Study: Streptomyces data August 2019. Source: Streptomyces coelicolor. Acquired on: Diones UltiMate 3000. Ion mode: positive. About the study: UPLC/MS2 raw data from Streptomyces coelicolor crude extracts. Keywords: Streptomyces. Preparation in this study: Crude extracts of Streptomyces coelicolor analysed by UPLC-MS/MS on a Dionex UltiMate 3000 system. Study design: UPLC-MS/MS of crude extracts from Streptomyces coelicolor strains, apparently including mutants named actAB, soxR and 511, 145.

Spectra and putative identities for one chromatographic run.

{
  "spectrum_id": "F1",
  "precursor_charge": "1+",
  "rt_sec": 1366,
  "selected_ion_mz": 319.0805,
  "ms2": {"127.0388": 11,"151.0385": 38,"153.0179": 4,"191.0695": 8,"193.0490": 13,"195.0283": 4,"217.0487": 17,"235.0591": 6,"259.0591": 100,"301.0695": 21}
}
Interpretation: Octoketide 4b, C16H14O7, [M+H]+, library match (level 2). SMILES Cc1cc(O)cc2c1C(=O)CC(O)(Cc1cc(=O)cc(O)o1)O2. (Benzopyrans).
Annotated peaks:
- 127.0388 C6H7O3+ (piece *Cc1cc(=O)cc(O)o1)
- 151.0385 C8H7O3+
- 153.0179 C7H5O4+
- 191.0695 C11H11O3+
- 193.0490 C10H9O4+ (piece *C1(O)CC(=O)c2c(C)cc(O)cc2O1)
- 195.0283 C9H7O5+
- 217.0487 C12H9O4+
- 259.0591 C14H11O5+ (loss of C2H4O2)
- 301.0695 C16H13O6+ (loss of H2O)

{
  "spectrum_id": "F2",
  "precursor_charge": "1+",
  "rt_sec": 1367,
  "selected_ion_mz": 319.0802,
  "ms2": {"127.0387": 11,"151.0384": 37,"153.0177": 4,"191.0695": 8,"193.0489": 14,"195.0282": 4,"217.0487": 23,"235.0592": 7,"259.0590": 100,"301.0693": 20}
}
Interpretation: [M+H]+, C16H14O7, Cc1cc(O)cc2c1C(=O)CC(O)(Cc1cc(=O)cc(O)o1)O2, Octoketide 4b [level 2]. Compound class: Organoheterocyclic compounds / Benzopyrans.
Annotated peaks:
- 127.0387 C6H7O3+ (piece *Cc1cc(=O)cc(O)o1)
- 151.0384 C8H7O3+
- 153.0177 C7H5O4+
- 191.0695 C11H11O3+
- 193.0489 C10H9O4+ (piece *C1(O)CC(=O)c2c(C)cc(O)cc2O1)
- 195.0282 C9H7O5+
- 217.0487 C12H9O4+
- 259.0590 C14H11O5+ (loss of C2H4O2)
- 301.0693 C16H13O6+ (loss of H2O)

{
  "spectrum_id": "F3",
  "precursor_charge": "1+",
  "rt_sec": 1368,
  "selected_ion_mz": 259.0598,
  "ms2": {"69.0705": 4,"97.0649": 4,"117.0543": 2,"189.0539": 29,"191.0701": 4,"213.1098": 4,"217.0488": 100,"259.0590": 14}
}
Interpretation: Ion formula C14H11O5+; adduct and structure open. Possibly formed in the source.
Annotated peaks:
- 189.0539 C11H9O3+ (loss of C3H2O2)
- 217.0488 C12H9O4+ (loss of C2H2O)
- 259.0590 C14H11O5+ (precursor)
